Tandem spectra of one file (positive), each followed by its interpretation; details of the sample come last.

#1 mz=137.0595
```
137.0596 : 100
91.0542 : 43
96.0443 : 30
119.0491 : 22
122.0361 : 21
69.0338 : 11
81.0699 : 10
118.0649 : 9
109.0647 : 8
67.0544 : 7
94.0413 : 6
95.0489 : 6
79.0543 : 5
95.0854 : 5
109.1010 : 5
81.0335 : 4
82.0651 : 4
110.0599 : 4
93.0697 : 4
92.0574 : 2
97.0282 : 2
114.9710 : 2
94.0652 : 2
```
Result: Ion formula C8H9O2+; adduct and structure open. Confidence 1.00. tR 2.5 min.
Peak formulas, by exact mass: 67.0544 = C5H7+ | 69.0338 = C4H5O+ | 79.0543 = C6H7+ | 81.0335 = C5H5O+ | 81.0699 = C6H9+ | 91.0542 = C7H7+ | 93.0697 = C7H9+ | 94.0413 = C6H6O+• | 95.0489 = C6H7O+ | 97.0282 = C5H5O2+ | 109.0647 = C7H9O+ | 119.0491 = C8H7O+ | 122.0361 = C7H6O2+• | 137.0596 = precursor

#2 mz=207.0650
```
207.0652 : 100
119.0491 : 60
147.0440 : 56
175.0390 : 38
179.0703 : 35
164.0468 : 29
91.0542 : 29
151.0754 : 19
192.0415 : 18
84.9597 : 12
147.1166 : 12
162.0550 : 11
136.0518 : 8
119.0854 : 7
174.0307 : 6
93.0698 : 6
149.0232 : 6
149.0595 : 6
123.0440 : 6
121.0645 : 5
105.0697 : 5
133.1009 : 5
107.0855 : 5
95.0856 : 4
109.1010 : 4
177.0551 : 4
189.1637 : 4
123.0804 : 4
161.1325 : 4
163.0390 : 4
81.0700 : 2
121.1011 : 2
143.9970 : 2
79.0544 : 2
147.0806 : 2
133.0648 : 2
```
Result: Ion formula C11H11O4+; adduct and structure open. Confidence 1.00. tR 4.2 min.
Peak formulas, by exact mass: 91.0542 = C7H7+ | 93.0698 = C7H9+ | 105.0697 = C8H9+ | 107.0855 = C8H11+ | 119.0491 = C8H7O+ | 119.0854 = C9H11+ | 121.0645 = C8H9O+ | 123.0440 = C7H7O2+ | 123.0804 = C8H11O+ | 136.0518 = C8H8O2+• | 147.0440 = C9H7O2+ | 149.0232 = C8H5O3+ | 149.0595 = C9H9O2+ | 151.0754 = C9H11O2+ | 163.0390 = C9H7O3+ | 164.0468 = C9H8O3+• | 174.0307 = C10H6O3+• | 175.0390 = C10H7O3+ | 177.0551 = C10H9O3+ | 179.0703 = C10H11O3+ | 192.0415 = C10H8O4+• | 207.0652 = precursor

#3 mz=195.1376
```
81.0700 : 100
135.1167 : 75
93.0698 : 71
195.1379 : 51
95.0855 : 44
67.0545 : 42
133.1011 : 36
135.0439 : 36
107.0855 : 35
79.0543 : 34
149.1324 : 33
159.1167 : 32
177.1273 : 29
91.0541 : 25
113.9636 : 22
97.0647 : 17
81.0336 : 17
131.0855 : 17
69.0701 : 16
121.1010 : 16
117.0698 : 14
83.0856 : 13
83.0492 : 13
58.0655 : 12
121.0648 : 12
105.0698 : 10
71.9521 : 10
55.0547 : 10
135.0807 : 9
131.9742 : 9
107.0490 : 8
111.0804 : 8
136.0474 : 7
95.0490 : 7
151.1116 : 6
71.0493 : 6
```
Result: Ion formula C12H19O2+; adduct and structure open. Confidence 1.00. tR 4.4 min.
Peak formulas, by exact mass: 55.0547 = C4H7+ | 67.0545 = C5H7+ | 69.0701 = C5H9+ | 71.0493 = C4H7O+ | 79.0543 = C6H7+ | 81.0336 = C5H5O+ | 81.0700 = C6H9+ | 83.0492 = C5H7O+ | 83.0856 = C6H11+ | 91.0541 = C7H7+ | 93.0698 = C7H9+ | 95.0490 = C6H7O+ | 95.0855 = C7H11+ | 97.0647 = C6H9O+ | 105.0698 = C8H9+ | 107.0490 = C7H7O+ | 107.0855 = C8H11+ | 111.0804 = C7H11O+ | 117.0698 = C9H9+ | 121.0648 = C8H9O+ | 121.1010 = C9H13+ | 131.0855 = C10H11+ | 133.1011 = C10H13+ | 135.0807 = C9H11O+ | 135.1167 = C10H15+ | 149.1324 = C11H17+ | 151.1116 = C10H15O+ | 159.1167 = C12H15+ | 177.1273 = C12H17O+ | 195.1379 = precursor

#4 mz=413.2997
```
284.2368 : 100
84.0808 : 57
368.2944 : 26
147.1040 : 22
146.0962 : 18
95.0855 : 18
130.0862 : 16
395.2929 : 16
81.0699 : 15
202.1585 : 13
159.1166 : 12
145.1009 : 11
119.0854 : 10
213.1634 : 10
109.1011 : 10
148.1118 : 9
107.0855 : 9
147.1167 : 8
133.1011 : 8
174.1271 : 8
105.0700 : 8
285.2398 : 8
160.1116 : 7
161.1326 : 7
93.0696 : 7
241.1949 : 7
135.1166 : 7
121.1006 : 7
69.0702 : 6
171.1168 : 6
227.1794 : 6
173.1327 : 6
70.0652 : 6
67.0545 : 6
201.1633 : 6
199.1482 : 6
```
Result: Formula only (level 4): C22H40N2O5, [M+H]+. tR 4.4 min.
Peak formulas, by exact mass: 67.0545 = C5H7+ | 69.0702 = C5H9+ | 70.0652 = C4H8N+ | 81.0699 = C6H9+ | 84.0808 = C5H10N+ | 93.0696 = C7H9+ | 95.0855 = C7H11+ | 105.0700 = C8H9+ | 107.0855 = C8H11+ | 109.1011 = C8H13+ | 119.0854 = C9H11+ | 121.1006 = C9H13+ | 130.0862 = C6H12NO2+ | 133.1011 = C10H13+ | 135.1166 = C10H15+ | 145.1009 = C11H13+ | 146.0962 = C10H12N+ | 147.1040 = C10H13N+• | 147.1167 = C11H15+ | 148.1118 = C10H14N+ | 159.1166 = C12H15+ | 160.1116 = C11H14N+ | 161.1326 = C12H17+ | 171.1168 = C13H15+ | 173.1327 = C13H17+ | 174.1271 = C12H16N+ | 199.1482 = C15H19+ | 201.1633 = C15H21+ | 202.1585 = C14H20N+ | 213.1634 = C16H21+ | 227.1794 = C17H23+ | 284.2368 = C20H30N+

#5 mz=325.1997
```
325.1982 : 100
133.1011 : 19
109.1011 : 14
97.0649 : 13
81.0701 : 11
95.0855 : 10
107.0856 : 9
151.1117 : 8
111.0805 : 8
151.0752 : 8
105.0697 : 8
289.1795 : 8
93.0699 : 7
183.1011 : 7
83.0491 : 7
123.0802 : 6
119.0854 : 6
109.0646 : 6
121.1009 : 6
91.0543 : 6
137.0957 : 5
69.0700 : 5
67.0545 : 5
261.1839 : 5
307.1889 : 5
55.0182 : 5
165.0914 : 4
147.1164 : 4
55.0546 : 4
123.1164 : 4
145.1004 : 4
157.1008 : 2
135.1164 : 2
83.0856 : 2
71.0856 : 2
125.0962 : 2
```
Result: Not annotated. tR 4.4 min.

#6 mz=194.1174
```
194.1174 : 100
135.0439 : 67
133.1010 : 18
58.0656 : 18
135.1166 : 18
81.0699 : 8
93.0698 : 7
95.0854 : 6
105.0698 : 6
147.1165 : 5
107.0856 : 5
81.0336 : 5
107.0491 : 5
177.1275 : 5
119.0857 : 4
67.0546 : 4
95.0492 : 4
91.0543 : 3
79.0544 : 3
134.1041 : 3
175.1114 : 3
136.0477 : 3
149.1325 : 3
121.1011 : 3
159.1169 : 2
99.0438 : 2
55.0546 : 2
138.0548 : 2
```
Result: Ion formula C11H16NO2+; adduct and structure open. Confidence 1.00. tR 4.7 min.
Peak formulas, by exact mass: 58.0656 = C3H8N+ | 67.0546 = C5H7+ | 79.0544 = C6H7+ | 81.0336 = C5H5O+ | 81.0699 = C6H9+ | 91.0543 = C7H7+ | 93.0698 = C7H9+ | 95.0492 = C6H7O+ | 95.0854 = C7H11+ | 105.0698 = C8H9+ | 107.0491 = C7H7O+ | 107.0856 = C8H11+ | 119.0857 = C9H11+ | 133.1010 = C10H13+ | 135.0439 = C8H7O2+ | 135.1166 = C10H15+ | 194.1174 = precursor
Chance of each structure for C11H16NO2 [M]+: 0.30 (4-carboxyphenyl)methyl-trimethylazanium, C[N+](C)(C)Cc1ccc(C(=O)O)cc1 | 0.70 not listed

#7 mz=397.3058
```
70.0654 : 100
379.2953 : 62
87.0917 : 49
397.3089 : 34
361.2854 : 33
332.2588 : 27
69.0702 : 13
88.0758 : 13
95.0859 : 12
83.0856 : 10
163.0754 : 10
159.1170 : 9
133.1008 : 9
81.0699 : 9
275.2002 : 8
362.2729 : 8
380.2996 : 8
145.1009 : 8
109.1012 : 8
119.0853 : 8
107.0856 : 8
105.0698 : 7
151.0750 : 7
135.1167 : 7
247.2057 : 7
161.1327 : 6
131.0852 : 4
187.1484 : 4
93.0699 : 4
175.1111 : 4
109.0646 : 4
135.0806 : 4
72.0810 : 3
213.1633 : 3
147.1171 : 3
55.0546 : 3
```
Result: Ion formula probably C22H41N2O4+. Confidence 0.73. tR 4.7 min.
Peak formulas, by exact mass: 69.0702 = C5H9+ | 70.0654 = C4H8N+ | 81.0699 = C6H9+ | 83.0856 = C6H11+ | 87.0917 = C4H11N2+ | 88.0758 = C4H10NO+ | 95.0859 = C7H11+ | 105.0698 = C8H9+ | 107.0856 = C8H11+ | 109.1012 = C8H13+ | 119.0853 = C9H11+ | 131.0852 = C10H11+ | 133.1008 = C10H13+ | 135.1167 = C10H15+ | 145.1009 = C11H13+ | 151.0750 = C9H11O2+ | 159.1170 = C12H15+ | 161.1327 = C12H17+ | 163.0754 = C10H11O2+ | 187.1484 = C14H19+ | 247.2057 = C17H27O+ | 332.2588 = C21H34NO2+ | 361.2854 = C22H37N2O2+ | 379.2953 = C22H39N2O3+ | 397.3089 = precursor

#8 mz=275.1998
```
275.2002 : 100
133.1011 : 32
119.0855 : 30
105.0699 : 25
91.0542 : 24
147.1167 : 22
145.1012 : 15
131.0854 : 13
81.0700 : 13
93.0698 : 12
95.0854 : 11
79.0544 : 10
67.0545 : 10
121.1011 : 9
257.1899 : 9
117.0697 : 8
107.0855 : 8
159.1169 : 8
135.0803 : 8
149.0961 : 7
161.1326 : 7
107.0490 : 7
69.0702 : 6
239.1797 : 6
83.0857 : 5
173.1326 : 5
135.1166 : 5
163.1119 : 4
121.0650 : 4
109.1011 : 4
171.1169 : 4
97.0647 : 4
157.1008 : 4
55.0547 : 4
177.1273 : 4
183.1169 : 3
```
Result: Ion formula C18H27O2+; adduct and structure open. Confidence 1.00. tR 4.8 min.
Peak formulas, by exact mass: 55.0547 = C4H7+ | 67.0545 = C5H7+ | 69.0702 = C5H9+ | 79.0544 = C6H7+ | 81.0700 = C6H9+ | 83.0857 = C6H11+ | 91.0542 = C7H7+ | 93.0698 = C7H9+ | 95.0854 = C7H11+ | 97.0647 = C6H9O+ | 105.0699 = C8H9+ | 107.0490 = C7H7O+ | 107.0855 = C8H11+ | 109.1011 = C8H13+ | 117.0697 = C9H9+ | 119.0855 = C9H11+ | 121.0650 = C8H9O+ | 121.1011 = C9H13+ | 131.0854 = C10H11+ | 133.1011 = C10H13+ | 135.0803 = C9H11O+ | 135.1166 = C10H15+ | 145.1012 = C11H13+ | 147.1167 = C11H15+ | 149.0961 = C10H13O+ | 157.1008 = C12H13+ | 159.1169 = C12H15+ | 161.1326 = C12H17+ | 163.1119 = C11H15O+ | 171.1169 = C13H15+ | 173.1326 = C13H17+ | 177.1273 = C12H17O+ | 239.1797 = C18H23+ | 257.1899 = C18H25O+ | 275.2002 = precursor

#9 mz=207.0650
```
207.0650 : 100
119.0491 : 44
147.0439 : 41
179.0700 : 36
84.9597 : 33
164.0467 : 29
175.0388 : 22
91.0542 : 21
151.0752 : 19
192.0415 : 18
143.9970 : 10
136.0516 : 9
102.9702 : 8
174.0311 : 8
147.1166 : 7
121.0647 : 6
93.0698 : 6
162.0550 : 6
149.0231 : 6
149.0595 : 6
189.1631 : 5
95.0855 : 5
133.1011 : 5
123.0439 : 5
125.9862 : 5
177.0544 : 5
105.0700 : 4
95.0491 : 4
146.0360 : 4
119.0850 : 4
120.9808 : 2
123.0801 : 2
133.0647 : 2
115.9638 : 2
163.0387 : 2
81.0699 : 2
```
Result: Ion formula C11H11O4+; adduct and structure open. Confidence 1.00. tR 4.8 min.
Peak formulas, by exact mass: 91.0542 = C7H7+ | 93.0698 = C7H9+ | 95.0491 = C6H7O+ | 105.0700 = C8H9+ | 119.0491 = C8H7O+ | 119.0850 = C9H11+ | 121.0647 = C8H9O+ | 123.0439 = C7H7O2+ | 123.0801 = C8H11O+ | 133.0647 = C9H9O+ | 136.0516 = C8H8O2+• | 147.0439 = C9H7O2+ | 149.0231 = C8H5O3+ | 149.0595 = C9H9O2+ | 151.0752 = C9H11O2+ | 163.0387 = C9H7O3+ | 164.0467 = C9H8O3+• | 174.0311 = C10H6O3+• | 175.0388 = C10H7O3+ | 177.0544 = C10H9O3+ | 179.0700 = C10H11O3+ | 192.0415 = C10H8O4+• | 207.0650 = precursor

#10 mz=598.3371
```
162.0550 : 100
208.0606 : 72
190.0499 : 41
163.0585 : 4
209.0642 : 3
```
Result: Not annotated. tR 5.2 min.

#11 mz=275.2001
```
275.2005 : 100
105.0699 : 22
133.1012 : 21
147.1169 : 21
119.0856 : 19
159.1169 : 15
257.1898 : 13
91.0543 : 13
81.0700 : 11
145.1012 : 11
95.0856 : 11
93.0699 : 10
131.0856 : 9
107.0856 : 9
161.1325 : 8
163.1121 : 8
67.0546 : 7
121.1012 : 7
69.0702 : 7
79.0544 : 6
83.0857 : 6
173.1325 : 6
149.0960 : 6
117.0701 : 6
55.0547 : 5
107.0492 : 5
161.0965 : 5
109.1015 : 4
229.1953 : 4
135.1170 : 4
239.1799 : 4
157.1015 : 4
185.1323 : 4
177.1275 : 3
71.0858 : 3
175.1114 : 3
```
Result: Ion formula C18H27O2+; adduct and structure open. Confidence 1.00. tR 5.3 min.
Peak formulas, by exact mass: 55.0547 = C4H7+ | 67.0546 = C5H7+ | 69.0702 = C5H9+ | 71.0858 = C5H11+ | 79.0544 = C6H7+ | 81.0700 = C6H9+ | 83.0857 = C6H11+ | 91.0543 = C7H7+ | 93.0699 = C7H9+ | 95.0856 = C7H11+ | 105.0699 = C8H9+ | 107.0492 = C7H7O+ | 107.0856 = C8H11+ | 109.1015 = C8H13+ | 117.0701 = C9H9+ | 119.0856 = C9H11+ | 121.1012 = C9H13+ | 131.0856 = C10H11+ | 133.1012 = C10H13+ | 135.1170 = C10H15+ | 145.1012 = C11H13+ | 147.1169 = C11H15+ | 149.0960 = C10H13O+ | 157.1015 = C12H13+ | 159.1169 = C12H15+ | 161.0965 = C11H13O+ | 161.1325 = C12H17+ | 163.1121 = C11H15O+ | 173.1325 = C13H17+ | 175.1114 = C12H15O+ | 177.1275 = C12H17O+ | 185.1323 = C14H17+ | 229.1953 = C17H25+ | 239.1799 = C18H23+ | 257.1898 = C18H25O+ | 275.2005 = precursor

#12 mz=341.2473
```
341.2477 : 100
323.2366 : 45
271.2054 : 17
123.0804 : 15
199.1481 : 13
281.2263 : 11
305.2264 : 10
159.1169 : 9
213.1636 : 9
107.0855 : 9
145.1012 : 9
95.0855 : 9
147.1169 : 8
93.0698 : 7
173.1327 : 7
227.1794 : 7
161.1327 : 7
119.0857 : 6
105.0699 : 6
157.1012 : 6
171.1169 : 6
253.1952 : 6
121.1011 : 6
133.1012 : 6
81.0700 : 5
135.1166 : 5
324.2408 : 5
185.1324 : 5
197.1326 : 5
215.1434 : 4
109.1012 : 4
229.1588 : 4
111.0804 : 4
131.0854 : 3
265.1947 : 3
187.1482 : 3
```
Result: Ion formula C23H33O2+; adduct and structure open. Confidence 0.99. tR 5.4 min.
Peak formulas, by exact mass: 81.0700 = C6H9+ | 93.0698 = C7H9+ | 95.0855 = C7H11+ | 105.0699 = C8H9+ | 107.0855 = C8H11+ | 109.1012 = C8H13+ | 111.0804 = C7H11O+ | 119.0857 = C9H11+ | 121.1011 = C9H13+ | 123.0804 = C8H11O+ | 131.0854 = C10H11+ | 133.1012 = C10H13+ | 135.1166 = C10H15+ | 145.1012 = C11H13+ | 147.1169 = C11H15+ | 157.1012 = C12H13+ | 159.1169 = C12H15+ | 161.1327 = C12H17+ | 171.1169 = C13H15+ | 173.1327 = C13H17+ | 185.1324 = C14H17+ | 187.1482 = C14H19+ | 197.1326 = C15H17+ | 199.1481 = C15H19+ | 213.1636 = C16H21+ | 215.1434 = C15H19O+ | 227.1794 = C17H23+ | 229.1588 = C16H21O+ | 253.1952 = C19H25+ | 265.1947 = C20H25+ | 271.2054 = C19H27O+ | 281.2263 = C21H29+ | 305.2264 = C23H29+ | 323.2366 = C23H31O+ | 341.2477 = precursor

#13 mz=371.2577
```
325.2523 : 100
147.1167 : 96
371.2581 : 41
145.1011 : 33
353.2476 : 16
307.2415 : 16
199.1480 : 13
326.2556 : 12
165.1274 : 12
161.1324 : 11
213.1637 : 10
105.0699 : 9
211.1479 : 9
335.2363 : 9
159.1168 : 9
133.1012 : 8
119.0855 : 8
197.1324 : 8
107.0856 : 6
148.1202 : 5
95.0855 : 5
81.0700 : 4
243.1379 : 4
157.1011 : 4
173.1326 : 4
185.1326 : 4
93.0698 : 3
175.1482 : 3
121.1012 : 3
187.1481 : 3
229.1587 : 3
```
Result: Ion formula C24H35O3+; adduct and structure open. Confidence 1.00. tR 5.5 min.
Peak formulas, by exact mass: 81.0700 = C6H9+ | 95.0855 = C7H11+ | 105.0699 = C8H9+ | 107.0856 = C8H11+ | 119.0855 = C9H11+ | 133.1012 = C10H13+ | 145.1011 = C11H13+ | 147.1167 = C11H15+ | 157.1011 = C12H13+ | 159.1168 = C12H15+ | 161.1324 = C12H17+ | 165.1274 = C11H17O+ | 197.1324 = C15H17+ | 199.1480 = C15H19+ | 211.1479 = C16H19+ | 213.1637 = C16H21+ | 243.1379 = C16H19O2+ | 307.2415 = C23H31+ | 325.2523 = C23H33O+ | 335.2363 = C24H31O+ | 353.2476 = C24H33O2+ | 371.2581 = precursor

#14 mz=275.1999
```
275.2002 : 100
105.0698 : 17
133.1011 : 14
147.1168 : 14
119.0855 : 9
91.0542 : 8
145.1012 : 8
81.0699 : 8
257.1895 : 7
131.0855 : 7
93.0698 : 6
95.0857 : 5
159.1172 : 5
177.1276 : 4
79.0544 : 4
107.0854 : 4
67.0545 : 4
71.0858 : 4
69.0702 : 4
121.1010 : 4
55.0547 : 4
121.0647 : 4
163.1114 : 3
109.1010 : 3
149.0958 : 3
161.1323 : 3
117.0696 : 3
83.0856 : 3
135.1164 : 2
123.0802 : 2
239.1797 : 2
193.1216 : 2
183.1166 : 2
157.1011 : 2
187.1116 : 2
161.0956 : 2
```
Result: Ion formula C18H27O2+; adduct and structure open. Class: Fatty Acyls. Confidence 1.00. tR 5.9 min.
Peak formulas, by exact mass: 55.0547 = C4H7+ | 67.0545 = C5H7+ | 69.0702 = C5H9+ | 71.0858 = C5H11+ | 79.0544 = C6H7+ | 81.0699 = C6H9+ | 83.0856 = C6H11+ | 91.0542 = C7H7+ | 93.0698 = C7H9+ | 95.0857 = C7H11+ | 105.0698 = C8H9+ | 107.0854 = C8H11+ | 109.1010 = C8H13+ | 117.0696 = C9H9+ | 119.0855 = C9H11+ | 121.0647 = C8H9O+ | 121.1010 = C9H13+ | 123.0802 = C8H11O+ | 131.0855 = C10H11+ | 133.1011 = C10H13+ | 135.1164 = C10H15+ | 145.1012 = C11H13+ | 147.1168 = C11H15+ | 149.0958 = C10H13O+ | 157.1011 = C12H13+ | 159.1172 = C12H15+ | 161.0956 = C11H13O+ | 161.1323 = C12H17+ | 163.1114 = C11H15O+ | 177.1276 = C12H17O+ | 187.1116 = C13H15O+ | 193.1216 = C12H17O2+ | 239.1797 = C18H23+ | 257.1895 = C18H25O+ | 275.2002 = precursor

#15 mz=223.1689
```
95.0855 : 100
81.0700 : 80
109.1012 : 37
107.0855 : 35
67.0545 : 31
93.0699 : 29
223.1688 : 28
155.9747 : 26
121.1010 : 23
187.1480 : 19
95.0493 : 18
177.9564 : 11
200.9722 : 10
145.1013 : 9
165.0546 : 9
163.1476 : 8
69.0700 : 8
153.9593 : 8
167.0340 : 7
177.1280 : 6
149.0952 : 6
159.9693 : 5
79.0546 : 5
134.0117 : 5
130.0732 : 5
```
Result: Ion formula C14H23O2+; adduct and structure open. Confidence 1.00. tR 6.1 min.
Peak formulas, by exact mass: 67.0545 = C5H7+ | 69.0700 = C5H9+ | 79.0546 = C6H7+ | 81.0700 = C6H9+ | 93.0699 = C7H9+ | 95.0493 = C6H7O+ | 95.0855 = C7H11+ | 107.0855 = C8H11+ | 109.1012 = C8H13+ | 121.1010 = C9H13+ | 145.1013 = C11H13+ | 149.0952 = C10H13O+ | 163.1476 = C12H19+ | 177.1280 = C12H17O+ | 187.1480 = C14H19+ | 223.1688 = precursor

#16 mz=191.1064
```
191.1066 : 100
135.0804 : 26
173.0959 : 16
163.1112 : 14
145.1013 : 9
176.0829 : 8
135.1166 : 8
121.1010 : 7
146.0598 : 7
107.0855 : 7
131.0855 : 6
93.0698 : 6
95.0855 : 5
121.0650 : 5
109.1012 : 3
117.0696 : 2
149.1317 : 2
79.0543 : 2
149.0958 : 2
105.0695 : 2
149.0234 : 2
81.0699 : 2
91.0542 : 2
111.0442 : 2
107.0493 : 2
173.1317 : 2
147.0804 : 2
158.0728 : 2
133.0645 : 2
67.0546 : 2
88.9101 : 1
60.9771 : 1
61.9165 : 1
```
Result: Ion formula C12H15O2+; adduct and structure open. Confidence 1.00. tR 6.1 min.
Peak formulas, by exact mass: 67.0546 = C5H7+ | 79.0543 = C6H7+ | 81.0699 = C6H9+ | 91.0542 = C7H7+ | 93.0698 = C7H9+ | 95.0855 = C7H11+ | 105.0695 = C8H9+ | 107.0493 = C7H7O+ | 107.0855 = C8H11+ | 109.1012 = C8H13+ | 111.0442 = C6H7O2+ | 117.0696 = C9H9+ | 121.0650 = C8H9O+ | 121.1010 = C9H13+ | 131.0855 = C10H11+ | 133.0645 = C9H9O+ | 135.0804 = C9H11O+ | 135.1166 = C10H15+ | 145.1013 = C11H13+ | 147.0804 = C10H11O+ | 149.0958 = C10H13O+ | 163.1112 = C11H15O+ | 173.0959 = C12H13O+ | 176.0829 = C11H12O2+• | 191.1066 = precursor

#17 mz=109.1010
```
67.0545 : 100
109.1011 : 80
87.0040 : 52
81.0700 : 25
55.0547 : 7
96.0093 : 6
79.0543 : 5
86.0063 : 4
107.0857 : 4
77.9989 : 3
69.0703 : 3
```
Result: Ion formula C8H13+; adduct and structure open. Confidence 1.00. tR 6.3 min.
Peak formulas, by exact mass: 55.0547 = C4H7+ | 67.0545 = C5H7+ | 79.0543 = C6H7+ | 81.0700 = C6H9+ | 109.1011 = precursor

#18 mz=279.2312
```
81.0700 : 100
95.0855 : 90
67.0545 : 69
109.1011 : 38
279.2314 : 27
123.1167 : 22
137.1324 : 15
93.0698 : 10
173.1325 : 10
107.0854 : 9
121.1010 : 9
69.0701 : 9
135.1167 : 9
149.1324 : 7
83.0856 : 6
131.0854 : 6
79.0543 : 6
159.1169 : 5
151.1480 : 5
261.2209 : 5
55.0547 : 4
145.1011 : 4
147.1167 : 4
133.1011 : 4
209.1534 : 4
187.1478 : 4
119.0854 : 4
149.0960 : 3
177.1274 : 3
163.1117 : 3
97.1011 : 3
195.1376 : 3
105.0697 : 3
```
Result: Ion formula C18H31O2+; adduct and structure open. Confidence 1.00. tR 6.3 min.
Peak formulas, by exact mass: 55.0547 = C4H7+ | 67.0545 = C5H7+ | 69.0701 = C5H9+ | 79.0543 = C6H7+ | 81.0700 = C6H9+ | 83.0856 = C6H11+ | 93.0698 = C7H9+ | 95.0855 = C7H11+ | 107.0854 = C8H11+ | 109.1011 = C8H13+ | 121.1010 = C9H13+ | 123.1167 = C9H15+ | 131.0854 = C10H11+ | 133.1011 = C10H13+ | 135.1167 = C10H15+ | 137.1324 = C10H17+ | 145.1011 = C11H13+ | 147.1167 = C11H15+ | 149.1324 = C11H17+ | 151.1480 = C11H19+ | 261.2209 = C18H29O+ | 279.2314 = precursor

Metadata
Organism: Homo sapiens
Mass spectrometer: Q Exactive
Preparation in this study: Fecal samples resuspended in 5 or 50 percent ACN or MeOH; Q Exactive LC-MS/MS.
Sample metadata: material: feces; extract: 50% methanol
Dataset: Fecal characterization test dataset
Tags: feces
Repository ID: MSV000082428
